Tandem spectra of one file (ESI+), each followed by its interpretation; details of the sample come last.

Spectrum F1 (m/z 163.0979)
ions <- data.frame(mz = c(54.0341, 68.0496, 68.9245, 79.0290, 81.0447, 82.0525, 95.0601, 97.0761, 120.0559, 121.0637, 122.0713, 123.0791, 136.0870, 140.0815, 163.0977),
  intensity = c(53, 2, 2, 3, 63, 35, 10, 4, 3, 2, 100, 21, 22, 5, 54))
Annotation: The ion is C8H11N4+. Estimated probability 1.00. RT = 8.9 min.
Annotated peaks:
- 163.0977 C8H11N4+ (precursor)
- 136.0870 C7H10N3+ (HCN lost)
- 123.0791 C6H9N3+•
- 122.0713 C6H8N3+ (C2H3N lost)
- 97.0761 C5H9N2+ (C3H2N2 lost)
- 95.0601 C5H7N2+ (C3H4N2 lost)
- 81.0447 C4H5N2+ (C4H6N2 lost)
- 54.0341 C3H4N+ (C5H7N3 lost)

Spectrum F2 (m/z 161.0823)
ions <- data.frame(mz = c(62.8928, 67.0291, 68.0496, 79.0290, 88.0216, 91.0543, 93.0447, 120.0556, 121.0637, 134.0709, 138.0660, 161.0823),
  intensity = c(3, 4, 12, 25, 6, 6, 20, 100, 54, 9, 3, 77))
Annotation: The ion is C8H9N4+. Estimated probability 1.00. RT = 8.9 min.
Annotated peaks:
- 161.0823 C8H9N4+ (precursor)
- 134.0709 C7H8N3+ (HCN lost)
- 121.0637 C6H7N3+•
- 120.0556 C6H6N3+ (C2H3N lost)
- 93.0447 C5H5N2+ (C3H4N2 lost)
- 79.0290 C4H3N2+ (C4H6N2 lost)
- 68.0496 C4H6N+ (C4H3N3 lost)

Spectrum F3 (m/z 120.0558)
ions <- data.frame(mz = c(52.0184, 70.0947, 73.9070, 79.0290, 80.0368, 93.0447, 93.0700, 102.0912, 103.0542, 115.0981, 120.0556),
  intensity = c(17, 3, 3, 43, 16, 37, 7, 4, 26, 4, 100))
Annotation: The ion is C6H6N3+. Estimated probability 1.00. RT = 8.9 min.
Annotated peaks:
- 120.0556 C6H6N3+ (precursor)
- 93.0447 C5H5N2+ (HCN lost)
- 80.0368 C4H4N2+•
- 79.0290 C4H3N2+ (C2H3N lost)
- 52.0184 C3H2N+ (C3H4N2 lost)

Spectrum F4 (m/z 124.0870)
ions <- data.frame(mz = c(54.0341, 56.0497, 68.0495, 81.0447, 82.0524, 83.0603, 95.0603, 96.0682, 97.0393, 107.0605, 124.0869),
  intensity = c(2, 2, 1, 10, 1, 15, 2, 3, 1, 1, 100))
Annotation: The ion is C6H10N3+. Estimated probability 1.00. RT = 8.9 min.
Annotated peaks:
- 124.0869 C6H10N3+ (precursor)
- 107.0605 C6H7N2+ (NH3 lost)
- 95.0603 C5H7N2+ (CH3N lost)
- 83.0603 C4H7N2+ (C2H3N lost)
- 81.0447 C4H5N2+ (C2H5N lost)
- 68.0495 C4H6N+ (C2H4N2 lost)
- 56.0497 C3H6N+ (C3H4N2 lost)
- 54.0341 C3H4N+ (C3H6N2 lost)

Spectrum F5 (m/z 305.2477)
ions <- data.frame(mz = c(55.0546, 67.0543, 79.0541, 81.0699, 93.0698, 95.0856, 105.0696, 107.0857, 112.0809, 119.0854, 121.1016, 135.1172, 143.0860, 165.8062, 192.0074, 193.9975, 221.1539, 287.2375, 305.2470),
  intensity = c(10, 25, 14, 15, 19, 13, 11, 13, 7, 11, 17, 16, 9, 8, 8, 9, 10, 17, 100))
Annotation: The ion is C20H33O2+. Likely class: Fatty Acyls. Estimated probability 1.00. RT = 8.9 min.
Annotated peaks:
- 305.2470 C20H33O2+ (precursor)
- 287.2375 C20H31O+ (H2O lost)
- 221.1539 C14H21O2+ (C6H12 lost)
- 143.0860 C11H11+ (C9H22O2 lost)
- 135.1172 C10H15+ (C10H18O2 lost)
- 121.1016 C9H13+ (C11H20O2 lost)
- 119.0854 C9H11+ (C11H22O2 lost)
- 107.0857 C8H11+ (C12H22O2 lost)
- 105.0696 C8H9+
- 95.0856 C7H11+
- 93.0698 C7H9+
- 81.0699 C6H9+
- 79.0541 C6H7+
- 67.0543 C5H7+
- 55.0546 C4H7+

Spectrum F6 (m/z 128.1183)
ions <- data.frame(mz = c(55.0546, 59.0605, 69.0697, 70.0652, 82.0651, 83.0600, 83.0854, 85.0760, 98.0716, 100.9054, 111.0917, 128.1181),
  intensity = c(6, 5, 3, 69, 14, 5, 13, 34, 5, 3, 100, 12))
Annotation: C6H14N3+; most likely C6H13N3 as [M+H]+. No structure assigned. Estimated probability 0.90. RT = 8.9 min.
Annotated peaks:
- 128.1181 C6H14N3+ (precursor)
- 111.0917 C6H11N2+ (NH3 lost)
- 98.0716 C4H8N3+ (C2H6 lost)
- 85.0760 C4H9N2+ (C2H5N lost)
- 83.0600 C4H7N2+ (C2H7N lost)
- 82.0651 C5H8N+ (CH6N2 lost)
- 70.0652 C4H8N+ (C2H6N2 lost)
- 59.0605 C2H7N2+ (C4H7N lost)
- 55.0546 C4H7+ (C2H7N3 lost)
Chance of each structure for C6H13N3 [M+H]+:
- 23% 2-(2-methyl-4,5-dihydroimidazol-1-yl)ethanamine, CC1=NCCN1CCN
- 6% (2-methyl-1,4,5,6-tetrahydropyrimidin-6-yl)methanamine, CC1=NCCC(CN)N1
- 4% 2,6-dimethyl-1,4,5,6-tetrahydropyrimidin-4-amine, CC1=NC(N)CC(C)N1
- 67% none of these

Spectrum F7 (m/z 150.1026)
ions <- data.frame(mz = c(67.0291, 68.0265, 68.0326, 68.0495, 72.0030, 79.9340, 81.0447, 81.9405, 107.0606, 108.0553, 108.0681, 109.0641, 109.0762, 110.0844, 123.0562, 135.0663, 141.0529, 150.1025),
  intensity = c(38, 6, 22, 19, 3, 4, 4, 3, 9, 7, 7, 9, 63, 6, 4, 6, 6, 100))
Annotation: The ion is C8H12N3+. Estimated probability 0.98. RT = 8.9 min.
Annotated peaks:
- 150.1025 C8H12N3+ (precursor)
- 109.0762 C6H9N2+ (C2H3N lost)
- 109.0641 C5H7N3+•
- 108.0681 C6H8N2+•
- 108.0553 C5H6N3+ (C3H6 lost)
- 107.0606 C6H7N2+ (C2H5N lost)
- 81.0447 C4H5N2+ (C4H7N lost)
- 68.0495 C4H6N+ (C4H6N2 lost)
- 67.0291 C3H3N2+ (C5H9N lost)

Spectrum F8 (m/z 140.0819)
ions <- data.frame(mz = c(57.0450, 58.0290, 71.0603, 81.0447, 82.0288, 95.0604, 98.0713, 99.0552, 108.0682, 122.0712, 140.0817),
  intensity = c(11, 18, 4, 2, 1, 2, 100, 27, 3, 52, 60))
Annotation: C6H10N3O+; most likely C6H9N3O as [M+H]+. No structure assigned. Likely class: Organonitrogen compounds. Estimated probability 0.99. RT = 8.9 min.
Annotated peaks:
- 140.0817 C6H10N3O+ (precursor)
- 122.0712 C6H8N3+ (H2O lost)
- 99.0552 C4H7N2O+ (C2H3N lost)
- 98.0713 C4H8N3+ (C2H2O lost)
- 58.0290 C2H4NO+ (C4H6N2 lost)
- 57.0450 C2H5N2+ (C4H5NO lost)
Chance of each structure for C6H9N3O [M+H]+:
- 7% N-(1-methylpyrazol-4-yl)acetamide, CC(=O)Nc1cnn(C)c1
- 6% N-(2-methyl-1H-imidazol-5-yl)acetamide, CC(=O)Nc1cnc(C)[nH]1
- 87% none of these

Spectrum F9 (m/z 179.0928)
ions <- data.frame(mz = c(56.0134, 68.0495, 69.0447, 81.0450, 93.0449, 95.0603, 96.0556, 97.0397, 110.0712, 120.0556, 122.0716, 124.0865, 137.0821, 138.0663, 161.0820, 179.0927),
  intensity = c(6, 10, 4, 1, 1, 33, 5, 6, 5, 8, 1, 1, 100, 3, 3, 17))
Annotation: The ion is C8H11N4O+. Estimated probability 1.00. RT = 8.9 min.
Annotated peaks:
- 179.0927 C8H11N4O+ (precursor)
- 137.0821 C6H9N4+ (C2H2O lost)
- 120.0556 C6H6N3+ (C2H5NO lost)
- 110.0712 C5H8N3+ (C3H3NO lost)
- 97.0397 C4H5N2O+ (C4H6N2 lost)
- 96.0556 C4H6N3+ (C4H5NO lost)
- 95.0603 C5H7N2+ (C3H4N2O lost)
- 69.0447 C3H5N2+ (C5H6N2O lost)
- 68.0495 C4H6N+ (C4H5N3O lost)
- 56.0134 C2H2NO+ (C6H9N3 lost)

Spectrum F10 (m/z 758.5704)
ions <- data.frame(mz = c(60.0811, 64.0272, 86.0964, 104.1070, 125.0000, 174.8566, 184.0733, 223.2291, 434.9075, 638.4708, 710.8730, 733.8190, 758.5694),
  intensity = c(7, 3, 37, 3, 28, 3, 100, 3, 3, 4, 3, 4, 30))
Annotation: phosphatidylcholine; PC 34:2; C42H80NO8P; [M+H]+. Sum composition; the individual chains are not resolved. RT = 8.9 min.
Annotated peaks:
- 758.5694 C42H81NO8P+ (precursor)
- 184.0733 C5H15NO4P+
- 125.0000 C2H6O4P+
- 86.0964 C5H12N+
- 60.0811 C3H10N+

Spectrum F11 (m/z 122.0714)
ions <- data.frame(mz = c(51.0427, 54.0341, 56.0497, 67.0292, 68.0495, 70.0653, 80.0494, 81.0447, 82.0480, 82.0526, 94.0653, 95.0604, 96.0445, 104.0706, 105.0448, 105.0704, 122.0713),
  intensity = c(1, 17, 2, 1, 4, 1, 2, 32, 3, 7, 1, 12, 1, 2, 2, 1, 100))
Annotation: The ion is C6H8N3+. Estimated probability 1.00. RT = 9.0 min.
Annotated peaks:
- 122.0713 C6H8N3+ (precursor)
- 105.0448 C6H5N2+ (NH3 lost)
- 95.0604 C5H7N2+ (HCN lost)
- 81.0447 C4H5N2+ (C2H3N lost)
- 80.0494 C5H6N+ (CH2N2 lost)
- 68.0495 C4H6N+ (C2H2N2 lost)
- 56.0497 C3H6N+ (C3H2N2 lost)
- 54.0341 C3H4N+ (C3H4N2 lost)

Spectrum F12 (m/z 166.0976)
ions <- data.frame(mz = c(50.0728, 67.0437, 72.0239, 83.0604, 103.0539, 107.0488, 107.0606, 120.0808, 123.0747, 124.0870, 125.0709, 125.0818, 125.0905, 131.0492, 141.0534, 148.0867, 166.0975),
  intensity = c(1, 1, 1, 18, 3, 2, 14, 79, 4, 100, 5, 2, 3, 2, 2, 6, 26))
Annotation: C8H12N3O+; most likely C8H11N3O as [M+H]+. No structure assigned. Estimated probability 0.82. RT = 9.0 min.
Annotated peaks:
- 166.0975 C8H12N3O+ (precursor)
- 148.0867 C8H10N3+ (H2O lost)
- 125.0709 C6H9N2O+ (C2H3N lost)
- 124.0870 C6H10N3+ (C2H2O lost)
- 107.0606 C6H7N2+ (C2H5NO lost)
- 83.0604 C4H7N2+ (C4H5NO lost)
Chance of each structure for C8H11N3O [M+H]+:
- 10% N-(4,6-dimethylpyrimidin-2-yl)acetamide, CC(=O)Nc1nc(C)cc(C)n1
- 90% none of these

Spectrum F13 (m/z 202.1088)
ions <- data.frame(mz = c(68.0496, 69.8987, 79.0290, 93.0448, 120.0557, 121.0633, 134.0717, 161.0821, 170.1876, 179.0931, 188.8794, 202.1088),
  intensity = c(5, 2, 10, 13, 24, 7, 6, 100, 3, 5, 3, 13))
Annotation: The ion is C10H12N5+. Estimated probability 0.99. RT = 9.0 min.
Annotated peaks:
- 202.1088 C10H12N5+ (precursor)
- 161.0821 C8H9N4+ (C2H3N lost)
- 134.0717 C7H8N3+ (C3H4N2 lost)
- 120.0557 C6H6N3+ (C4H6N2 lost)
- 93.0448 C5H5N2+ (C5H7N3 lost)
- 79.0290 C4H3N2+ (C6H9N3 lost)
- 68.0496 C4H6N+ (C6H6N4 lost)

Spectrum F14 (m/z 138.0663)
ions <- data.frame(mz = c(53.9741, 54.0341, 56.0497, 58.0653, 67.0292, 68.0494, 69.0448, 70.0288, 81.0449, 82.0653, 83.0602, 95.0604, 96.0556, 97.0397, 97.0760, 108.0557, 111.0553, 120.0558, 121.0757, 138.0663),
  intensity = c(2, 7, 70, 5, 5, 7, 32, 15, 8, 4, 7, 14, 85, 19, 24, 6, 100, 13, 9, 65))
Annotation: The ion is C6H8N3O+. Estimated probability 1.00. RT = 9.0 min.
Annotated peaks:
- 138.0663 C6H8N3O+ (precursor)
- 120.0558 C6H6N3+ (H2O lost)
- 111.0553 C5H7N2O+ (HCN lost)
- 108.0557 C5H6N3+ (CH2O lost)
- 97.0397 C4H5N2O+ (C2H3N lost)
- 96.0556 C4H6N3+ (C2H2O lost)
- 95.0604 C5H7N2+ (HNCO lost)
- 83.0602 C4H7N2+ (C2HNO lost)
- 81.0449 C4H5N2+ (C2H3NO lost)
- 70.0288 C3H4NO+ (C3H4N2 lost)
- 69.0448 C3H5N2+ (C3H3NO lost)
- 68.0494 C4H6N+ (C2H2N2O lost)
- 67.0292 C3H3N2+ (C3H5NO lost)
- 56.0497 C3H6N+ (C3H2N2O lost)
- 54.0341 C3H4N+ (C3H4N2O lost)

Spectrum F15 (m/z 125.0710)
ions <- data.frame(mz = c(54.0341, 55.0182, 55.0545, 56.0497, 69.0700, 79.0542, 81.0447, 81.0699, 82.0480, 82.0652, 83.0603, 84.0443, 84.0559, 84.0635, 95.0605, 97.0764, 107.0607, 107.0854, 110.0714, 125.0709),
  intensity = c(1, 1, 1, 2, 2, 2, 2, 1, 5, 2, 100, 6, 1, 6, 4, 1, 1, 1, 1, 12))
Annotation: The ion is C6H9N2O+. Estimated probability 1.00. RT = 9.0 min.
Annotated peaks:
- 125.0709 C6H9N2O+ (precursor)
- 84.0443 C4H6NO+ (C2H3N lost)
- 83.0603 C4H7N2+ (C2H2O lost)

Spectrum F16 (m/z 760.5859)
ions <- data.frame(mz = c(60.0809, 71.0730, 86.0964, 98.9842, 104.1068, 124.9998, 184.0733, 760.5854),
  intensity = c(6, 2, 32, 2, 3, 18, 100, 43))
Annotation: Fragments are those of a phosphatidylcholine. Mass fits PC 34:1, C42H82NO8P, as [M+H]+. RT = 9.0 min.
Annotated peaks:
- 760.5854 C42H83NO8P+ (precursor)
- 184.0733 C5H15NO4P+
- 124.9998 C2H6O4P+
- 86.0964 C5H12N+
- 60.0809 C3H10N+

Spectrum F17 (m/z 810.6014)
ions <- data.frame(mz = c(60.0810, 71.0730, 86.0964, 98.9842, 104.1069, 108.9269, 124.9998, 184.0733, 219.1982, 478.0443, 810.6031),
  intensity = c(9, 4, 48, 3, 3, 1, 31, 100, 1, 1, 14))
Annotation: Fragments are those of a phosphatidylcholine. Mass fits PC 38:4, C46H84NO8P, as [M+H]+. Sum composition; the individual chains are not resolved. RT = 9.0 min.
Annotated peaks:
- 810.6031 C46H85NO8P+ (precursor)
- 184.0733 C5H15NO4P+
- 124.9998 C2H6O4P+
- 86.0964 C5H12N+
- 60.0810 C3H10N+

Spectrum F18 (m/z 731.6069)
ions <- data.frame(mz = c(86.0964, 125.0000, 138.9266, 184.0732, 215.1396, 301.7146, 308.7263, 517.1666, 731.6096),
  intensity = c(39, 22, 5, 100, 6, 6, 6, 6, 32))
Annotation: Lipid: SM 36:1;O2 (C41H83N2O6P, [M+H]+). RT = 9.0 min.
Annotated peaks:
- 731.6096 C41H84N2O6P+ (precursor)
- 215.1396 C10H19N2O3+
- 184.0732 C5H15NO4P+
- 125.0000 C2H6O4P+
- 86.0964 C5H12N+

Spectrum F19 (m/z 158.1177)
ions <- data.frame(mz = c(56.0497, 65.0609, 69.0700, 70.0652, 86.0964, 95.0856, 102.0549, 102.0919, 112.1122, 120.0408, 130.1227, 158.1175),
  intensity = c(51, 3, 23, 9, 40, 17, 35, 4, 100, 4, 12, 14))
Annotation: C8H16NO2+; most likely C8H15NO2 as [M+H]+. No structure assigned. Estimated probability 0.86. RT = 9.0 min.
Annotated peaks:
- 158.1175 C8H16NO2+ (precursor)
- 130.1227 C7H16NO+ (CO lost)
- 112.1122 C7H14N+ (CH2O2 lost)
- 102.0919 C5H12NO+ (C3H4O lost)
- 102.0549 C4H8NO2+ (C4H8 lost)
- 95.0856 C7H11+ (CH5NO2 lost)
- 86.0964 C5H12N+ (C3H4O2 lost)
- 70.0652 C4H8N+ (C4H8O2 lost)
- 69.0700 C5H9+ (C3H7NO2 lost)
- 56.0497 C3H6N+ (C5H10O2 lost)
Chance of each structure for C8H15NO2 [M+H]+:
- 13% 2-(ethenylamino)-4-methylpentanoic acid, C=CNC(CC(C)C)C(=O)O
- 4% 2-methyl-4-(2-methylpropyl)-1,3-oxazolidin-5-one, CC(C)CC1NC(C)OC1=O
- 83% none of these

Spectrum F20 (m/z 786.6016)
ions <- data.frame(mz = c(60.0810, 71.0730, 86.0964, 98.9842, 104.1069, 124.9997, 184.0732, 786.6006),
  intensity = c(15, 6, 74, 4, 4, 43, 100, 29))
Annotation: Fragments are those of a phosphatidylcholine. Mass fits PC 36:2, C44H84NO8P, as [M+H]+. RT = 9.0 min.
Annotated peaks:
- 786.6006 C44H85NO8P+ (precursor)
- 184.0732 C5H15NO4P+
- 124.9997 C2H6O4P+
- 104.1069 C5H14NO+
- 86.0964 C5H12N+
- 60.0810 C3H10N+

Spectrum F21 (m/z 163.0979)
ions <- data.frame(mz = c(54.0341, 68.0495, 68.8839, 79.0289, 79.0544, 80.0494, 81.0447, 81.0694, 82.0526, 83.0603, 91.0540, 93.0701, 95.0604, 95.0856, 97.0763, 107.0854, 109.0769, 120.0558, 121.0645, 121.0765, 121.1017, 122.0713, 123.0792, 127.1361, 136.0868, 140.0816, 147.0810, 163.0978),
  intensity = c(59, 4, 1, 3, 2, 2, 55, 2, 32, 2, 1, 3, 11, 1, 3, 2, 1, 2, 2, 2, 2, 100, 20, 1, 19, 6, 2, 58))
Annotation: The ion is C8H11N4+. Estimated probability 1.00. RT = 9.0 min.
Annotated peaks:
- 163.0978 C8H11N4+ (precursor)
- 136.0868 C7H10N3+ (HCN lost)
- 123.0792 C6H9N3+•
- 122.0713 C6H8N3+ (C2H3N lost)
- 95.0604 C5H7N2+ (C3H4N2 lost)
- 81.0447 C4H5N2+ (C4H6N2 lost)
- 54.0341 C3H4N+ (C5H7N3 lost)

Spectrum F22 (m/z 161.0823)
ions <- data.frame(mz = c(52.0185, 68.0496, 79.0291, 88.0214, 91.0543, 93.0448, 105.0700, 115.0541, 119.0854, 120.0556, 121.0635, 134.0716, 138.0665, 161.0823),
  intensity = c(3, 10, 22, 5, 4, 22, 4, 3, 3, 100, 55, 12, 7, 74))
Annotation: The ion is C8H9N4+. Estimated probability 1.00. RT = 9.0 min.
Annotated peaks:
- 161.0823 C8H9N4+ (precursor)
- 134.0716 C7H8N3+ (HCN lost)
- 121.0635 C6H7N3+•
- 120.0556 C6H6N3+ (C2H3N lost)
- 93.0448 C5H5N2+ (C3H4N2 lost)
- 79.0291 C4H3N2+ (C4H6N2 lost)
- 68.0496 C4H6N+ (C4H3N3 lost)

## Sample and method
Organism or sample type: Mus musculus
Acquired on: Q Exactive
Study: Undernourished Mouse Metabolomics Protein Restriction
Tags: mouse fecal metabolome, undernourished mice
